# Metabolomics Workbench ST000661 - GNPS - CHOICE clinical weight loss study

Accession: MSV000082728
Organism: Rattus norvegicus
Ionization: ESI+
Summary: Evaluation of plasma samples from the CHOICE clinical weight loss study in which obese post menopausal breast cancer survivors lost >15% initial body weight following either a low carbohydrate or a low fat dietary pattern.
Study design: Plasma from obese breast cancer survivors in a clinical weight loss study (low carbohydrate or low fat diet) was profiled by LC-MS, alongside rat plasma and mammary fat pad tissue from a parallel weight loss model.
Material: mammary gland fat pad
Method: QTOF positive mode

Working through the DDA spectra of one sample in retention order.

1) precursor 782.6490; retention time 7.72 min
782.6456 <100> precursor, 602.5875 <59> C40H76NO2+, 641.5869 <43> C43H77O3+, 264.2699 <32> C18H34N+, 620.5972 <22> C40H78NO3+,
604.6030 <11> C40H78NO2+, 590.5880 <9> C39H76NO2+, 252.2693 <6> C17H34N+, 356.3529 <3> C22H46NO2+, 282.2802 <3> C18H36NO+,
780.1647 <3>, 184.0741 <2>, 338.3428 <1>, 390.3086 <1>
Call: Head-group and chain ions give hexosylceramide: HexCer 18:1;O2/22:1, C46H87NO8, [M+H]+.

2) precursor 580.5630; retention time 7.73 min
562.5577 <100> C37H72NO2+ (loss of H2O), 264.2689 <56> C18H34N+, 250.2532 <20> C17H32N+, 544.5582 <12>, 544.5372 <9>,
282.2782 <9> C18H36NO+, 236.2338 <4>, 252.2701 <4>, 560.7878 <3>, 545.5533 <3>,
71.0886 <3>, 238.2525 <3>, 95.0857 <3>, 278.2805 <2>
Call: [M+H]+ of Cer 37:1;O2, C37H73NO3 (rule-based lipid annotation).

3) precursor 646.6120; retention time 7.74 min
646.6107 <100> precursor, 628.5992 <59>, 264.2696 <49> C18H34N+, 628.5378 <17>, 616.6010 <14> C41H78NO2+ (loss of CH2O),
252.2695 <9> C17H34N+, 282.2807 <7> C18H36NO+, 263.2581 <5>, 262.2539 <4> C18H32N+, 610.5846 <3>,
572.5176 <3>, 340.2918 <2>, 554.5054 <2>, 313.2634 <2>, 644.5199 <2>,
368.3190 <2>, 536.4865 <2>, 388.3325 <2>
Call: Fragments are those of a ceramide. Mass fits Cer 18:1;O2/24:2, C42H79NO3, as [M+H]+.

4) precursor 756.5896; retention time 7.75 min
756.5898 <100> precursor, 365.3061 <24> C23H41O3+, 367.3224 <19> C23H43O3+, 339.2907 <13> C21H39O3+, 615.5699 <13> C41H75O3+,
392.2921 <11> C20H43NO4P+, 390.2767 <8> C20H41NO4P+, 418.3085 <7> C22H45NO4P+, 393.3366 <4> C25H45O3+, 738.5814 <2> C43H81NO6P+ (loss of H2O),
337.2756 <2> C21H37O3+, 364.2642 <1>, 488.3125 <1> C25H47NO6P+, 577.5114 <1>, 341.3044 <1> C21H41O3+,
462.3048 <1>, 420.3278 <1>, 579.5387 <1>
Call: Ion C43H83NO7P+, likely [M+H]+ of C43H82NO7P; structure open.

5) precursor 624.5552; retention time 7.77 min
589.5203 <100> C38H69O4+ (loss of H2O + NH3), 327.2905 <45> C20H39O3+, 337.2752 <41> C21H37O3+, 339.2908 <32> C21H39O3+, 624.5568 <31> precursor,
325.2751 <27> C20H37O3+, 607.5302 <9> C38H71O5+ (loss of NH3), 263.2375 <4>
Call: Level 3: DG 35:2 | C38H70O5 | [M+NH4]+.

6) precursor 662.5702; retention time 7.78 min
627.5342 <100> C41H71O4+ (loss of H2O + NH3), 645.5460 <87> C41H73O5+ (loss of NH3), 662.5726 <70> precursor, 337.2752 <59> C21H37O3+, 365.3065 <57> C23H41O3+,
339.2903 <40> C21H39O3+, 363.2906 <29> C23H39O3+, 289.2535 <7> C20H33O+, 314.2790 <4>, 367.3206 <4>,
313.2748 <3>, 271.2422 <3>, 291.2700 <3>, 553.4960 <3>, 263.2379 <3>,
335.2567 <3>, 315.2809 <2>, 81.0727 <2>
Call: Fragments are those of a diacylglycerol. Mass fits DG 38:4, C41H72O5, as [M+NH4]+.

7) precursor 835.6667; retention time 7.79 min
835.6669 <100> precursor, 776.5934 <25> C44H84NNaO6P+ (loss of C3H9N), 652.6007 <15>, 833.0038 <1>
Call: Lipid SM 42:2;O2 (C47H93N2O6P, [M+Na]+); chains and positions are not fixed.

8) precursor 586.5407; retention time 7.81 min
313.2750 <100> C19H37O3+, 551.5042 <75> C35H67O4+ (loss of H2O + NH3), 586.5405 <13> precursor, 569.5132 <5> C35H69O5+ (loss of NH3), 239.2376 <2>
Call: Fragments are those of a diacylglycerol. Mass fits DG 16:0_16:0, C35H68O5, as [M+NH4]+.

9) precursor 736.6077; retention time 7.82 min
736.6072 <100> precursor, 463.3418 <49> C28H47O5+, 575.5031 <40> C37H67O4+, 439.3421 <34> C26H47O5+, 437.3261 <3> C26H45O5+,
701.5590 <2>, 603.5256 <2>, 719.5830 <2>, 184.0726 <2>, 465.3552 <2>,
263.2364 <2>, 491.3750 <1>, 601.5193 <1>, 127.0760 <1>, 389.3070 <1>,
81.0722 <1>
Call: Best ion formula, uncertain: C44H82NO7+.
Possible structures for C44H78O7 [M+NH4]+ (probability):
- CCC=CCCCCOC(CCCCC(=O)OCC(CO)COC(=O)CCCCCCCC=CCC=CCCCCC)OCCCCC=CCC 0.15
- CCCCCC=CCC=CCCCCCCCC(=O)OCC(CO)COC(=O)CCC(OCCC=CCCCCC)OCCC=CCCCCC 0.13
- not listed 0.72

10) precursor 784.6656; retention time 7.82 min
766.6567 <100> C46H88NO7+ (loss of H2O), 604.6038 <56> C40H78NO2+, 784.6639 <34> precursor, 264.2697 <31> C18H34N+, 586.5933 <17> C40H76NO+,
622.6127 <7> C40H80NO3+, 282.2799 <4> C18H36NO+, 252.2691 <3>, 588.6067 <3>, 574.5928 <3>
Call: Fragments are those of a hexosylceramide. Mass fits HexCer 18:1;O2/22:0, C46H89NO8, as [M+H]+.

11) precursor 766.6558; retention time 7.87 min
766.6548 <100> precursor, 264.2690 <23> C18H34N+, 586.5914 <10> C40H76NO+, 604.6006 <5> C40H78NO2+, 588.6085 <3> C40H78NO+,
282.2794 <2> C18H36NO+, 252.2684 <2> C17H34N+, 574.5895 <2>, 764.2275 <1>, 340.3580 <1> C22H46NO+,
731.6160 <1>, 493.3922 <1>, 577.5196 <1>, 625.5176 <1>, 444.3308 <1>
Call: Ion formula C46H88NO7+; adduct and structure open.

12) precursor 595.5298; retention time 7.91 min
577.5209 <100> C37H69O4+ (loss of H2O), 313.2744 <70> C19H37O3+, 339.2900 <61> C21H39O3+, 595.5294 <55> precursor, 577.5701 <50>,
265.2722 <31>, 264.2686 <31>, 559.5635 <8>, 283.2820 <5>, 282.2800 <5>,
239.2370 <5> C16H31O+, 252.2683 <3>, 253.2724 <3>, 247.2417 <2>, 257.2466 <2>
Call: Ion C37H71O5+, likely [M+H]+ of C37H70O5; structure open.

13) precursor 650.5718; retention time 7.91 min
615.5352 <100> C40H71O4+ (loss of H2O + NH3), 353.3053 <57> C22H41O3+, 337.2741 <54> C21H37O3+, 650.5702 <54> precursor, 633.5463 <22> C40H73O5+ (loss of NH3),
351.2886 <7> C22H39O3+, 339.2895 <7> C21H39O3+, 383.3143 <5> C23H43O4+, 632.6332 <3>, 263.2363 <3>,
279.2704 <2>
Call: Fragments are those of a diacylglycerol. Mass fits DG 18:2_19:1, C40H72O5, as [M+NH4]+.

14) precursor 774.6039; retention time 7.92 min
633.5807 <100> C41H77O4+, 184.0729 <11> C5H15NO4P+, 757.6039 <5>, 501.3564 <5> C24H54O8P+, 477.3585 <3>,
575.5079 <2>
Call: Precursor ion composition C43H85NO8P+; no structure assigned.

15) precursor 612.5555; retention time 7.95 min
577.5180 <100> C37H69O4+ (loss of H2O + NH3), 339.2898 <79> C21H39O3+, 313.2738 <77> C19H37O3+, 578.5374 <15>, 595.5280 <11> C37H71O5+ (loss of NH3),
612.5547 <11> precursor, 340.0722 <10>, 314.0266 <9>, 265.2529 <8> C18H33O+, 239.2373 <7> C16H31O+,
578.7521 <5>, 257.2478 <5> C16H33O2+, 575.6946 <4>, 578.8967 <4>, 247.2421 <4>,
579.1031 <3>, 135.1176 <3>, 341.3055 <3>
Call: Lipid: DG 16:0_18:1 (C37H70O5, [M+NH4]+). Chain lengths come from the fragments; sn-positions and double-bond positions are open.

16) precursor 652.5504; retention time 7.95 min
652.5517 <100> precursor, 381.3013 <84> C23H41O4+, 575.5043 <44> C37H67O4+ (loss of C2H7NO2), 355.2856 <43> C21H39O4+, 353.2702 <40> C21H37O4+,
547.4731 <37> C35H63O4+, 379.2858 <30> C23H39O4+, 519.4418 <17> C33H59O4+, 435.3482 <15> C27H47O4+, 463.3790 <15> C29H51O4+,
491.4090 <14> C31H55O4+, 407.3167 <13> C25H43O4+, 409.3316 <9> C25H45O4+, 634.6154 <7>, 339.2896 <6> C21H39O3+,
263.2386 <6> C18H31O+, 635.5229 <5> C39H71O6+ (loss of NH3), 313.2743 <5> C19H37O3+
Call: Level 3: TG 36:2 | C39H70O6 | [M+NH4]+.

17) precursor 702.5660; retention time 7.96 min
702.5669 <100> precursor, 407.3167 <45> C25H43O4+, 597.4883 <29> C39H65O4+, 405.3000 <23> C25H41O4+, 685.5417 <14> C43H73O6+ (loss of NH3),
261.2217 <5> C18H29O+, 243.2119 <4> C18H27+, 337.2765 <2> C21H37O3+, 163.1495 <2> C12H19+, 145.0883 <2>,
667.5306 <2> C43H71O5+ (loss of H2O + NH3), 263.2391 <2> C18H31O+, 339.2894 <2> C21H39O3+, 161.1318 <2>, 121.1017 <1>,
381.3003 <1>, 429.2993 <1>, 409.3267 <1>
Call: Ion C43H76NO6+, likely [M+NH4]+ of C43H72O6; structure open.

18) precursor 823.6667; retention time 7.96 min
823.6671 <100> precursor, 764.5945 <35> C43H84NNaO6P+ (loss of C3H9N), 640.6011 <20>, 821.0537 <1>
Call: Ion C46H93N2NaO6P+, likely [M+Na]+ of C46H93N2O6P; structure open.

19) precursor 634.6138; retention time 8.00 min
634.6104 <100> precursor, 264.2680 <35> C18H34N+, 616.6021 <30> C41H78NO2+ (loss of H2O), 604.6020 <9> C40H78NO2+ (loss of CH2O), 252.2679 <8> C17H34N+,
337.2736 <6> C21H37O3+, 282.2795 <6> C18H36NO+, 617.5179 <5>, 599.5012 <5>, 616.5433 <2>,
370.3703 <2> C23H48NO2+, 616.5194 <2>, 632.5706 <2>, 250.2514 <1>, 615.5839 <1>,
245.2362 <1>, 614.6340 <1>, 352.3620 <1>
Call: ceramide; Cer 18:1;O2/23:1; C41H79NO3; [M+H]+.

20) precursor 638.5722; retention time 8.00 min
603.5335 <100> C39H71O4+ (loss of H2O + NH3), 339.2903 <92> C21H39O3+, 340.0702 <24>, 621.5432 <16> C39H73O5+ (loss of NH3), 638.5704 <14> precursor,
265.2532 <11> C18H33O+, 604.5767 <10>, 340.2350 <10>, 340.3507 <9>, 247.2425 <5> C18H31+,
338.2224 <5>, 135.1175 <4> C10H15+, 339.9128 <4>, 121.1022 <3>, 601.6246 <3>,
341.3051 <3>, 149.1329 <3>, 337.2742 <2>
Call: diacylglycerol; DG 18:1_18:1; C39H72O5; [M+NH4]+.

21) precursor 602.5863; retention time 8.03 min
602.5864 <100> precursor, 262.2547 <78> C18H32N+, 264.2699 <18> C18H34N+, 584.5782 <15> C40H74NO+ (loss of H2O), 280.2644 <13> C18H34NO+,
250.2540 <8> C17H32N+, 572.5770 <4> C39H74NO+ (loss of CH2O), 282.2805 <2>, 340.3576 <2>, 252.2700 <2>
Call: Ion formula C40H76NO2+; adduct and structure open.

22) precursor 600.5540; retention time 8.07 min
565.5191 <100> C36H69O4+ (loss of H2O + NH3), 313.2753 <33> C19H37O3+, 327.2912 <29> C20H39O3+, 600.5558 <11> precursor, 264.2696 <5> C18H34N+,
583.5308 <4> C36H71O5+ (loss of NH3), 341.3072 <3>, 299.2605 <3>, 563.7227 <3>
Call: Level 3: DG 16:0_17:0 | C36H70O5 | [M+NH4]+.

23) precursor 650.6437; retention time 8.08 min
632.6311 <100>, 264.2699 <40> C18H34N+, 650.6451 <28> precursor, 614.6243 <10> C42H80NO+ (loss of 2 H2O), 615.5419 <10>,
282.2791 <6> C18H36NO+, 265.2711 <4>, 252.2706 <4>, 284.2958 <3>, 602.6254 <3>,
643.5175 <2>, 263.2539 <2>, 266.2781 <2>
Call: Level 3: Cer 18:1;O2/24:0 | C42H83NO3 | [M+H]+.

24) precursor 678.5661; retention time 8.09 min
381.3007 <100> C23H41O4+, 379.2850 <94> C23H39O4+, 601.5181 <74> C39H69O4+ (loss of C2H7NO2), 573.4872 <51> C37H65O4+, 407.3162 <51> C25H43O4+,
678.5663 <37> precursor, 661.5394 <24> C41H73O6+ (loss of NH3), 263.2380 <16> C18H31O+, 265.2530 <7> C18H33O+, 643.5291 <5> C41H71O5+ (loss of H2O + NH3),
245.2266 <5> C18H29+, 676.4135 <4>, 135.1179 <3>, 380.0987 <3>, 121.1027 <3>,
489.3942 <3>, 95.0881 <3>, 149.1332 <2>
Call: Level 3: TG 38:3 | C41H72O6 | [M+NH4]+.

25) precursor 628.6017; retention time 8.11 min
628.6014 <100> precursor, 264.2700 <57> C18H34N+, 262.2543 <52> C18H32N+, 610.5914 <25> C42H76NO+ (loss of H2O), 282.2800 <10> C18H36NO+,
280.2650 <9> C18H34NO+, 598.5908 <6> C41H76NO+ (loss of CH2O), 252.2698 <6> C17H34N+, 250.2541 <5> C17H32N+, 593.5406 <4>,
626.6113 <2>
Call: Ion formula C42H78NO2+; adduct and structure open.

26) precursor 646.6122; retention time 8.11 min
628.6031 <100> C42H78NO2+ (loss of H2O), 264.2701 <43> C18H34N+, 262.2545 <40> C18H32N+, 646.6135 <21> precursor, 610.5920 <20> C42H76NO+ (loss of 2 H2O),
282.2806 <8> C18H36NO+, 280.2649 <7> C18H34NO+, 252.2696 <5> C17H34N+, 598.5919 <5> C41H76NO+ (loss of CH4O2), 250.2540 <4>
Call: Cer 42:3;O2, C42H79NO3, [M+H]+; ceramide by its class-specific fragments.

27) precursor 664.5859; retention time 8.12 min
629.5507 <100> C41H73O4+ (loss of H2O + NH3), 367.3223 <53> C23H43O3+, 337.2751 <48> C21H37O3+, 664.5867 <36> precursor, 647.5601 <26> C41H75O5+ (loss of NH3),
339.2910 <24> C21H39O3+, 365.3063 <23> C23H41O3+, 263.2385 <3>
Call: DG 38:3, C41H74O5, [M+NH4]+; diacylglycerol by its class-specific fragments.

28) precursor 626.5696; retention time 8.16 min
591.5354 <100> C38H71O4+ (loss of H2O + NH3), 339.2907 <40> C21H39O3+, 327.2904 <39> C20H39O3+, 626.5715 <21> precursor, 353.3057 <6> C22H41O3+,
609.5483 <5> C38H73O5+ (loss of NH3), 313.2745 <5> C19H37O3+
Call: Fragments are those of a diacylglycerol. Mass fits DG 17:0_18:1, C38H72O5, as [M+NH4]+. Double-bond positions are not determined.

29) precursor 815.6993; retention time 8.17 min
815.6981 <100> precursor, 184.0742 <71> C5H15NO4P+, 797.6884 <20> C47H94N2O5P+ (loss of H2O), 813.1136 <12>, 125.0010 <8> C2H6O4P+,
184.8561 <7>, 185.0725 <5>, 184.9669 <5>, 86.0992 <3>, 185.1701 <3>,
738.6148 <2>, 614.6237 <2>, 166.0632 <2>
Call: Level 3: SM 42:1;O2 | C47H95N2O6P | [M+H]+.
